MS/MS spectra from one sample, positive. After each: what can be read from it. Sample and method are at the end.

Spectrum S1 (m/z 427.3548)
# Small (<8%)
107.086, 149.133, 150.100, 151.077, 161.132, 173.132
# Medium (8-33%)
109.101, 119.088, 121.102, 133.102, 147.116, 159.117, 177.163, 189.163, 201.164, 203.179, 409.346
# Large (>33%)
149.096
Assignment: Composition C29H47O2+; not identified further. tR 556 s.
Peak assignments: 107.086 C8H11+ | 109.101 C8H13+ | 121.102 C9H13+ | 147.116 C11H15+ | 149.096 C10H13O+ | 149.133 C11H17+ | 159.117 C12H15+ | 161.132 C12H17+ | 173.132 C13H17+ | 201.164 C15H21+ | 203.179 C15H23+ | 409.346 C29H45O+ (loss of H2O)
Structure candidates for C29H46O2 [M+H]+, most likely first: 0.19 Cholesta-3,5-dien-3-ol acetate, CC(=O)OC1=CC2=CCC3C(CCC4(C)C(C(C)CCCC(C)C)CCC34)C2(C)CC1 | 0.05 CC1(C)CCC2(O)CCC3(C)C(=CCC4C5(C)CCC(=O)C(C)(C)C5CCC43C)C2C1 | 0.76 none of these

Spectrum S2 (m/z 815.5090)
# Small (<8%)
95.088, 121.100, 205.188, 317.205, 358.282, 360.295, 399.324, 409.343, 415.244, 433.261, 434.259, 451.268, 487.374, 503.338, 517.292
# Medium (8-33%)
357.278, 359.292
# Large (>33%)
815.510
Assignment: No confident match or formula. tR 559 s.

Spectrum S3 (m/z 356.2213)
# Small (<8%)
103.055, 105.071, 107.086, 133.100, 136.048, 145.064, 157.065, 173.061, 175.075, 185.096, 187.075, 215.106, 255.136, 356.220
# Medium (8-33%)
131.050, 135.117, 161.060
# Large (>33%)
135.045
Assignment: Composition C22H30NO3+; not identified further. Class: Benzodioxoles. tR 561 s.
Peak assignments: 103.055 C8H7+ | 131.050 C9H7O+ | 133.100 C10H13+ | 135.045 C8H7O2+ | 135.117 C10H15+ | 145.064 C10H9O+ | 161.060 C10H9O2+ (loss of C12H21NO) | 173.061 C11H9O2+ (loss of C11H21NO) | 175.075 C11H11O2+ (loss of C11H19NO) | 356.220 precursor

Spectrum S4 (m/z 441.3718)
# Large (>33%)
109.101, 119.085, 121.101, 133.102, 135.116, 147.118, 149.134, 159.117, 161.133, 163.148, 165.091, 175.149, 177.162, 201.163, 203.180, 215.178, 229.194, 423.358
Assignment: Composition C30H49O2+; not identified further. Class: Prenol lipids. tR 563 s.
Peak assignments: 109.101 C8H13+ | 119.085 C9H11+ | 121.101 C9H13+ | 133.102 C10H13+ | 135.116 C10H15+ | 159.117 C12H15+ | 161.133 C12H17+ | 163.148 C12H19+ | 165.091 C10H13O2+ | 175.149 C13H19+ | 201.163 C15H21+ | 203.180 C15H23+ | 215.178 C16H23+

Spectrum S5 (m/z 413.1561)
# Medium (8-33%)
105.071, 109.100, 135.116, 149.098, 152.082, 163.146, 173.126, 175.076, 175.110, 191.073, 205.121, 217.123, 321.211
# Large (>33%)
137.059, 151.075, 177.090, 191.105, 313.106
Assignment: Composition C21H26NaO7+; not identified further. tR 581 s.
Peak assignments: 105.071 C8H9+ | 109.100 C8H13+ | 137.059 C8H9O2+ | 151.075 C9H11O2+ | 175.076 C11H11O2+ | 175.110 C10H16NaO+ | 177.090 C11H13O2+ | 191.105 C10H16NaO2+ | 205.121 C11H18NaO2+ | 217.123 C14H17O2+ (loss of C7H9NaO5)

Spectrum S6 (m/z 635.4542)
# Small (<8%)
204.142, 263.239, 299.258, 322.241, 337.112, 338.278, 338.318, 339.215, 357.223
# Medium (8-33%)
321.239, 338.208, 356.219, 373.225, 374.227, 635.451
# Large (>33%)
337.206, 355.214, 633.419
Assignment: No annotation. tR 595 s.

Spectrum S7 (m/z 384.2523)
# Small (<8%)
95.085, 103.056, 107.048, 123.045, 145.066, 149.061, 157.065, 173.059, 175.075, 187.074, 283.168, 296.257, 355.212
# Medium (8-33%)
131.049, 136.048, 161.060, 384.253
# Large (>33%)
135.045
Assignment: [M+H]+ of C24H33NO3. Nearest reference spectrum guineensine, CC(C)CNC(=O)C=CC=CCCCCCCC=Cc1ccc2c(c1)OCO2; the fit is partial, so an isomer is as likely. Chain, branch and double-bond positions are not determined. Compound class: Organoheterocyclic compounds / Benzodioxoles. tR 607 s.
Peak assignments: 123.045 C7H7O2+ | 131.049 C9H7O+ | 135.045 C8H7O2+ | 157.065 C11H9O+ | 161.060 C10H9O2+ | 173.059 C11H9O2+ | 175.075 C11H11O2+ | 283.168 C19H23O2+ (loss of C5H11NO) | 384.253 precursor

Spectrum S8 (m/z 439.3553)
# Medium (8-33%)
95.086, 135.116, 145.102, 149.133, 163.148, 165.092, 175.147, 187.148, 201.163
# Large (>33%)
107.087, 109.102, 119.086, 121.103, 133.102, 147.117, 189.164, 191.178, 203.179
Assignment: Composition C30H47O2+; not identified further. Class: Prenol lipids. tR 613 s.
Peak assignments: 95.086 C7H11+ | 109.102 C8H13+ | 119.086 C9H11+ | 135.116 C10H15+ | 145.102 C11H13+ | 147.117 C11H15+ | 149.133 C11H17+ | 163.148 C12H19+ | 165.092 C10H13O2+ | 175.147 C13H19+ | 187.148 C14H19+ | 189.164 C14H21+ | 201.163 C15H21+ | 203.179 C15H23+
Structure candidates, most likely first: 0.07 Ursolic acid (Malol), CC1CC(C(=O)O)C2CCC3(C)C(=CCC4C5(C)CCC(O)C(C)(C)C5CCC43C)C2C1C as [M+H-H2O]+ | 0.06 Oleanolic acid, CC1(C)CCC2(C(=O)O)CCC3(C)C(=CCC4C5(C)CCC(O)C(C)(C)C5CCC43C)C2C1 as [M+H-H2O]+ | 0.04 Betulinic Acid, C=C(C)C1CCC2(C(=O)O)CCC3(C)C(CCC4C5(C)CCC(O)C(C)(C)C5CCC43C)C12 as [M+H-H2O]+ | 0.04 CC1(C)CCC2(C(=O)O)CCC3(C)C(=CCC4C5(C)CC=CC(C)(C)C5CCC43C)C2C1 as [M+H]+ | 0.79 none of these

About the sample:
Organism: Homo sapiens
MS platform: maXis
Material: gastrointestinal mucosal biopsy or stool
Method: aqueous extract, maXis
Title: Human dataset
